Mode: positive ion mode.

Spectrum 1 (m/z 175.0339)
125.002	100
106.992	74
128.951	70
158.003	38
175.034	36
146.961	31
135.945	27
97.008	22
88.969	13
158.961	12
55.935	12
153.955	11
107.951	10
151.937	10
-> No confident match or formula. Retention time: 1.2 min.

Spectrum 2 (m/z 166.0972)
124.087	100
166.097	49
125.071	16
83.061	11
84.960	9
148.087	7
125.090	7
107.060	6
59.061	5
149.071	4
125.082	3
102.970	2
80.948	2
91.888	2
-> C8H12N3O+; most likely C8H11N3O as [M+H]+. No structure assigned. Estimated probability 0.86. Retention time: 6.8 min.
Peaks: 166.097 C8H12N3O+ precursor; 148.087 C8H10N3+; 125.071 C6H9N2O+; 124.087 C6H10N3+; 107.060 C6H7N2+; 83.061 C4H7N2+; 59.061 C2H7N2+
Chance of each structure for C8H11N3O [M+H]+: N-(2,4-diaminophenyl)acetamide, CC(=O)Nc1ccc(N)cc1N: 0.08; CC(=O)Nc1cnc(C)nc1C (in silico): 0.05; N-(2,5-dimethylpyrimidin-4-yl)acetamide, CC(=O)Nc1nc(C)ncc1C (in silico): 0.03; none of these: 0.84

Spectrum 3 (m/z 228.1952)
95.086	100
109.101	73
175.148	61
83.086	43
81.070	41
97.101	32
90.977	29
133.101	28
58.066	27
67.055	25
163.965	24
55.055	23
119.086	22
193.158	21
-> The ion is C13H26NO2+. Estimated probability 1.00. Retention time: 4.6 min.
Peaks: 193.158 C13H21O+; 175.148 C13H19+; 133.101 C10H13+; 119.086 C9H11+; 109.101 C8H13+; 97.101 C7H13+; 95.086 C7H11+; 83.086 C6H11+; 81.070 C6H9+; 67.055 C5H7+; 58.066 C3H8N+; 55.055 C4H7+

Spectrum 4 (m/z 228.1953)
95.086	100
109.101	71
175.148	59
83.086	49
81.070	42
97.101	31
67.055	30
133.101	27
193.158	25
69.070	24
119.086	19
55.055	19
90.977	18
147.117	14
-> The ion is C13H26NO2+. Estimated probability 1.00. Retention time: 4.4 min.
Peaks: 193.158 C13H21O+; 175.148 C13H19+; 147.117 C11H15+; 133.101 C10H13+; 119.086 C9H11+; 109.101 C8H13+; 97.101 C7H13+; 95.086 C7H11+; 83.086 C6H11+; 81.070 C6H9+; 69.070 C5H9+; 67.055 C5H7+; 55.055 C4H7+

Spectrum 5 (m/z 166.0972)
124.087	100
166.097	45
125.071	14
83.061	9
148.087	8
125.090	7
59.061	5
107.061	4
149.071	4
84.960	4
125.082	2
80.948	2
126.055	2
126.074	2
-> C8H12N3O+; most likely C8H11N3O as [M+H]+. No structure assigned. Estimated probability 0.87. Retention time: 7.0 min.
Peaks: 166.097 C8H12N3O+ precursor; 148.087 C8H10N3+; 125.071 C6H9N2O+; 124.087 C6H10N3+; 107.061 C6H7N2+; 83.061 C4H7N2+; 59.061 C2H7N2+
Chance of each structure for C8H11N3O [M+H]+: N-(2,5-dimethylpyrimidin-4-yl)acetamide, CC(=O)Nc1nc(C)ncc1C (in silico): 0.09; CC(=O)Nc1cnc(C)nc1C (in silico): 0.04; CC(=O)Nc1nc(C)cnc1C (in silico): 0.04; none of these: 0.83

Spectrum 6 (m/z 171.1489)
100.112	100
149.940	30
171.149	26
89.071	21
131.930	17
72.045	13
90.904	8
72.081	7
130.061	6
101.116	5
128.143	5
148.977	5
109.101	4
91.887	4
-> C9H19N2O+; most likely C9H18N2O as [M+H]+. No structure assigned. Estimated probability 0.90. Retention time: 6.2 min.
Peaks: 171.149 C9H19N2O+ precursor; 128.143 C8H18N+; 109.101 C8H13+; 100.112 C6H14N+; 89.071 C3H9N2O+; 72.081 C4H10N+; 72.045 C3H6NO+
Chance of each structure for C9H18N2O [M+H]+: 2-amino-N-cyclohexylpropanamide, CC(N)C(=O)NC1CCCCC1: 0.21; none of these: 0.79

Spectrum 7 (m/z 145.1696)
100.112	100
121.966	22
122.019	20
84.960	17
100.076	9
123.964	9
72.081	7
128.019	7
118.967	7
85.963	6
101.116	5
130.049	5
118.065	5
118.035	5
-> C8H21N2+; most likely C8H20N2 as [M+H]+. No structure assigned. Class: Organonitrogen compounds. Estimated probability 0.91. Retention time: 1.1 min.
Peaks: 100.112 C6H14N+; 72.081 C4H10N+

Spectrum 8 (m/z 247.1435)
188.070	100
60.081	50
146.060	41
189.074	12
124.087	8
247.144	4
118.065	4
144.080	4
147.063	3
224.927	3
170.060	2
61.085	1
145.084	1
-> Neutral formula C14H18N2O2 ([M+H]+); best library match Hypaphorine, SMILES C[N+](C)(C)C(Cc1c[nH]c2ccccc12)C(=O)[O-]. Stereochemistry is not determined. Class: Organic acids and derivatives > Carboxylic acids and derivatives. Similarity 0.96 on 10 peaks. Retention time: 1.4 min.
Peaks: 247.144 C14H19N2O2+ precursor; 188.070 C11H10NO2+; 170.060 C11H8NO+; 146.060 C9H8NO+; 144.080 C10H10N+; 118.065 C8H8N+ (*c1c[nH]c2ccccc12); 60.081 C3H10N+ protonated trimethylamine

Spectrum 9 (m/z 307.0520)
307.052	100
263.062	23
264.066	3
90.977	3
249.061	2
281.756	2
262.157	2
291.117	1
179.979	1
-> Unknown. Retention time: 3.9 min.

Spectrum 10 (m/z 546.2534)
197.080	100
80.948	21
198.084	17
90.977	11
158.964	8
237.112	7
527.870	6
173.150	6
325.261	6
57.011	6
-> Unassigned. Retention time: 3.6 min.

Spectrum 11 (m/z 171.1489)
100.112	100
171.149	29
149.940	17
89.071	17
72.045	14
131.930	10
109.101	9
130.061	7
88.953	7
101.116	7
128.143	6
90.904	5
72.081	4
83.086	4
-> C9H19N2O+; most likely C9H18N2O as [M+H]+. No structure assigned. Estimated probability 0.90. Retention time: 6.0 min.
Peaks: 171.149 C9H19N2O+ precursor; 128.143 C8H18N+; 109.101 C8H13+; 100.112 C6H14N+; 89.071 C3H9N2O+; 72.081 C4H10N+; 72.045 C3H6NO+
Chance of each structure for C9H18N2O [M+H]+: 2-amino-N-cyclohexylpropanamide, CC(N)C(=O)NC1CCCCC1: 0.21; none of these: 0.79

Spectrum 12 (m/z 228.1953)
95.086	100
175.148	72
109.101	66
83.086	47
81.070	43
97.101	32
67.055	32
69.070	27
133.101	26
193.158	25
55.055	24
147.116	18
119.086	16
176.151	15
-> The ion is C13H26NO2+. Class: Fatty Acyls. Estimated probability 1.00. Retention time: 4.2 min.
Peaks: 193.158 C13H21O+; 175.148 C13H19+; 147.116 C11H15+; 133.101 C10H13+; 119.086 C9H11+; 109.101 C8H13+; 97.101 C7H13+; 95.086 C7H11+; 83.086 C6H11+; 81.070 C6H9+; 69.070 C5H9+; 67.055 C5H7+; 55.055 C4H7+

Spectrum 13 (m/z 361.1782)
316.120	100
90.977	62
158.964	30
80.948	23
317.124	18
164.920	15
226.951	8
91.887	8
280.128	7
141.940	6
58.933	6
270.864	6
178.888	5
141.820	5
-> Not annotated. Retention time: 2.2 min.

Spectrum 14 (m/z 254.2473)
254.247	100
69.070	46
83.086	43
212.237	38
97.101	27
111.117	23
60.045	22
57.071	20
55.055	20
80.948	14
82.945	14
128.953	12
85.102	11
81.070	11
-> The ion is C16H32NO+. Estimated probability 1.00. Retention time: 6.0 min.
Peaks: 254.247 C16H32NO+ precursor; 212.237 C14H30N+; 111.117 C8H15+; 97.101 C7H13+; 85.102 C6H13+; 83.086 C6H11+; 81.070 C6H9+; 69.070 C5H9+; 60.045 C2H6NO+; 57.071 C4H9+; 55.055 C4H7+
Chance of each structure: N-[(Z)-tetradec-9-enyl]acetamide, CCCCC=CCCCCCCCCNC(C)=O as [M+H]+: 0.12; N-(3-hydroxytetradecan-2-yl)acetamide, CCCCCCCCCCCC(O)C(C)NC(C)=O as [M+H-H2O]+: 0.07; none of these: 0.81

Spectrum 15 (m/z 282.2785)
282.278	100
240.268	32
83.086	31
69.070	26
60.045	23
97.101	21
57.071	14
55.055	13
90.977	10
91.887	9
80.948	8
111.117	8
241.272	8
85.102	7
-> The ion is C18H36NO+. Estimated probability 1.00. Retention time: 5.3 min.
Peaks: 282.278 C18H36NO+ precursor; 240.268 C16H34N+; 111.117 C8H15+; 97.101 C7H13+; 85.102 C6H13+; 83.086 C6H11+; 69.070 C5H9+; 60.045 C2H6NO+; 57.071 C4H9+; 55.055 C4H7+
Chance of each structure: N-[(E)-hexadec-2-enyl]acetamide, CCCCCCCCCCCCCC=CCNC(C)=O as [M+H]+: 0.44; N-[(2S,3R)-3-hydroxyhexadecan-2-yl]acetamide, CCCCCCCCCCCCCC(O)C(C)NC(C)=O as [M+H-H2O]+: 0.08; none of these: 0.48

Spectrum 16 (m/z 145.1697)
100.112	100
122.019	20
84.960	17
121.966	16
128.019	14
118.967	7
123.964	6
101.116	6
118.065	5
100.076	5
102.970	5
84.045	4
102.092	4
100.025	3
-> C8H21N2+; most likely C8H20N2 as [M+H]+. No structure assigned. Class: Organonitrogen compounds. Estimated probability 0.90. Retention time: 1.7 min.
Peaks: 100.112 C6H14N+

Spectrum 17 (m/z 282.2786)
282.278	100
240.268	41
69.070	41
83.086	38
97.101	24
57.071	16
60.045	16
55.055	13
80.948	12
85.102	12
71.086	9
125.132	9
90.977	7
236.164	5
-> The ion is C18H36NO+. Estimated probability 1.00. Retention time: 4.9 min.
Peaks: 282.278 C18H36NO+ precursor; 240.268 C16H34N+; 125.132 C9H17+; 97.101 C7H13+; 85.102 C6H13+; 83.086 C6H11+; 71.086 C5H11+; 69.070 C5H9+; 60.045 C2H6NO+; 57.071 C4H9+; 55.055 C4H7+
Chance of each structure: N-[(E)-hexadec-2-enyl]acetamide, CCCCCCCCCCCCCC=CCNC(C)=O as [M+H]+: 0.44; N-[(2S,3R)-3-hydroxyhexadecan-2-yl]acetamide, CCCCCCCCCCCCCC(O)C(C)NC(C)=O as [M+H-H2O]+: 0.08; none of these: 0.48

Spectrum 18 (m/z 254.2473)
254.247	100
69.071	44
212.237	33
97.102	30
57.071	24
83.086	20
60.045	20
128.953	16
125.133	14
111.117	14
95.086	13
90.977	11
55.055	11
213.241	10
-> The ion is C16H32NO+. Estimated probability 1.00. Retention time: 5.6 min.
Peaks: 254.247 C16H32NO+ precursor; 212.237 C14H30N+; 125.133 C9H17+; 111.117 C8H15+; 97.102 C7H13+; 95.086 C7H11+; 83.086 C6H11+; 69.071 C5H9+; 60.045 C2H6NO+; 57.071 C4H9+; 55.055 C4H7+
Chance of each structure: N-[(Z)-tetradec-9-enyl]acetamide, CCCCC=CCCCCCCCCNC(C)=O as [M+H]+: 0.12; N-(3-hydroxytetradecan-2-yl)acetamide, CCCCCCCCCCCC(O)C(C)NC(C)=O as [M+H-H2O]+: 0.07; none of these: 0.81

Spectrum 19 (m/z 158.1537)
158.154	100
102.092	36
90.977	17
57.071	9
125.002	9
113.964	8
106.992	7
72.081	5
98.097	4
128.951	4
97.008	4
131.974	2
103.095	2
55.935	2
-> The ion is C9H20NO+. Estimated probability 1.00. Retention time: 4.0 min.
Peaks: 158.154 C9H20NO+ precursor; 102.092 C5H12NO+; 98.097 C6H12N+; 72.081 C4H10N+; 57.071 C4H9+

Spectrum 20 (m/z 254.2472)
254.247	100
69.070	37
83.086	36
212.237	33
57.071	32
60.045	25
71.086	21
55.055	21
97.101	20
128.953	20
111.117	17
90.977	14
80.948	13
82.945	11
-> The ion is C16H32NO+. Estimated probability 1.00. Retention time: 5.8 min.
Peaks: 254.247 C16H32NO+ precursor; 212.237 C14H30N+; 111.117 C8H15+; 97.101 C7H13+; 83.086 C6H11+; 71.086 C5H11+; 69.070 C5H9+; 60.045 C2H6NO+; 57.071 C4H9+; 55.055 C4H7+
Chance of each structure: N-[(Z)-tetradec-9-enyl]acetamide, CCCCC=CCCCCCCCCNC(C)=O as [M+H]+: 0.12; N-(3-hydroxytetradecan-2-yl)acetamide, CCCCCCCCCCCC(O)C(C)NC(C)=O as [M+H-H2O]+: 0.07; none of these: 0.81

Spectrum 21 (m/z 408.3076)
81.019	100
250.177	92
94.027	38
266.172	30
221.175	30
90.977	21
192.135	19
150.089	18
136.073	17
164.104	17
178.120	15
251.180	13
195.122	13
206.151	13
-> Unknown. Retention time: 6.8 min.

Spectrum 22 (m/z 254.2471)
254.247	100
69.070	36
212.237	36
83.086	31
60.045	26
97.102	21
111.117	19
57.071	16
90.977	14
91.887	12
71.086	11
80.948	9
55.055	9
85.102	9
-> The ion is C16H32NO+. Estimated probability 1.00. Retention time: 6.2 min.
Peaks: 254.247 C16H32NO+ precursor; 212.237 C14H30N+; 111.117 C8H15+; 97.102 C7H13+; 85.102 C6H13+; 83.086 C6H11+; 71.086 C5H11+; 69.070 C5H9+; 60.045 C2H6NO+; 57.071 C4H9+; 55.055 C4H7+
Chance of each structure: N-[(Z)-tetradec-9-enyl]acetamide, CCCCC=CCCCCCCCCNC(C)=O as [M+H]+: 0.12; N-(3-hydroxytetradecan-2-yl)acetamide, CCCCCCCCCCCC(O)C(C)NC(C)=O as [M+H-H2O]+: 0.07; none of these: 0.81

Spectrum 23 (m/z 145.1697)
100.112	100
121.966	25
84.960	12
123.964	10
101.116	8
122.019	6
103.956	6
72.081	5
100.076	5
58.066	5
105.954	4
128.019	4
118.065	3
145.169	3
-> C8H21N2+; most likely C8H20N2 as [M+H]+. No structure assigned. Class: Organonitrogen compounds. Estimated probability 0.92. Retention time: 2.5 min.
Peaks: 145.169 C8H21N2+ precursor; 100.112 C6H14N+; 72.081 C4H10N+; 58.066 C3H8N+
Chance of each structure for C8H20N2 [M+H]+: N,N'-diethylbutane-1,4-diamine, CCNCCCCNCC: 0.28; none of these: 0.72

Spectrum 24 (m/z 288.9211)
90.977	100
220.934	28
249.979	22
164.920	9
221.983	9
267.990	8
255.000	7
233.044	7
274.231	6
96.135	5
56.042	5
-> Unassigned. Retention time: 2.5 min.

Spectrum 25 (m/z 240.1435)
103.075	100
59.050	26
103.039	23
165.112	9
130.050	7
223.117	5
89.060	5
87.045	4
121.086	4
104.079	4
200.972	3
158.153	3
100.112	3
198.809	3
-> C9H22NO6+; most likely C9H18O6 as [M+NH4]+. No structure assigned. Estimated probability 0.99. Retention time: 1.4 min.
Peaks: 223.117 C9H19O6+; 165.112 C7H17O4+; 121.086 C5H13O3+; 103.075 C5H11O2+; 103.039 C4H7O3+; 89.060 C4H9O2+; 87.045 C4H7O2+; 59.050 C3H7O+

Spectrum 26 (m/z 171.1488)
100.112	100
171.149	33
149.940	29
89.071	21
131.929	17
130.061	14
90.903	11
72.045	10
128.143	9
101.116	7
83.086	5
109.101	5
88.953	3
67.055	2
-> C9H19N2O+; most likely C9H18N2O as [M+H]+. No structure assigned. Estimated probability 0.90. Retention time: 6.7 min.
Peaks: 171.149 C9H19N2O+ precursor; 128.143 C8H18N+; 109.101 C8H13+; 100.112 C6H14N+; 89.071 C3H9N2O+; 83.086 C6H11+; 72.045 C3H6NO+
Chance of each structure for C9H18N2O [M+H]+: 2-amino-N-cyclohexylpropanamide, CC(N)C(=O)NC1CCCCC1: 0.21; none of these: 0.79

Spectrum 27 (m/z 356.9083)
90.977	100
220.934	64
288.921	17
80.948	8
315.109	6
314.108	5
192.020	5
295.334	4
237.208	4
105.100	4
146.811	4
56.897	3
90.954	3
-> Unknown. Retention time: 4.1 min.

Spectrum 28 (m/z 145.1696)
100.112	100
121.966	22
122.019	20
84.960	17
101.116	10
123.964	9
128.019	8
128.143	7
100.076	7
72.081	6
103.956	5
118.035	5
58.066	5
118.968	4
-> C8H21N2+; most likely C8H20N2 as [M+H]+. No structure assigned. Class: Organonitrogen compounds. Estimated probability 0.91. Retention time: 2.1 min.
Peaks: 128.143 C8H18N+; 100.112 C6H14N+; 72.081 C4H10N+; 58.066 C3H8N+
Chance of each structure for C8H20N2 [M+H]+: N,N'-diethylbutane-1,4-diamine, CCNCCCCNCC: 0.27; none of these: 0.73

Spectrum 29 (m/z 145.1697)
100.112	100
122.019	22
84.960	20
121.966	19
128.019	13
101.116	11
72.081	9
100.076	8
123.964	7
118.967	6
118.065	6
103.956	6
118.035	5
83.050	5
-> C8H21N2+; most likely C8H20N2 as [M+H]+. No structure assigned. Class: Organonitrogen compounds. Estimated probability 0.91. Retention time: 1.4 min.
Peaks: 100.112 C6H14N+; 72.081 C4H10N+

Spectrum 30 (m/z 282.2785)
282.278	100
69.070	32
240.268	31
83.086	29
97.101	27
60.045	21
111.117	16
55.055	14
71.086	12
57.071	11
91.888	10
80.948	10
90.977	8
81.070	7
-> The ion is C18H36NO+. Estimated probability 1.00. Retention time: 5.1 min.
Peaks: 282.278 C18H36NO+ precursor; 240.268 C16H34N+; 111.117 C8H15+; 97.101 C7H13+; 83.086 C6H11+; 81.070 C6H9+; 71.086 C5H11+; 69.070 C5H9+; 60.045 C2H6NO+; 57.071 C4H9+; 55.055 C4H7+
Chance of each structure: N-[(E)-hexadec-2-enyl]acetamide, CCCCCCCCCCCCCC=CCNC(C)=O as [M+H]+: 0.44; N-[(2S,3R)-3-hydroxyhexadecan-2-yl]acetamide, CCCCCCCCCCCCCC(O)C(C)NC(C)=O as [M+H-H2O]+: 0.08; none of these: 0.48

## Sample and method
Source: Homo sapiens
Mass spectrometer: Q Exactive
Sample: material: blood plasma
Data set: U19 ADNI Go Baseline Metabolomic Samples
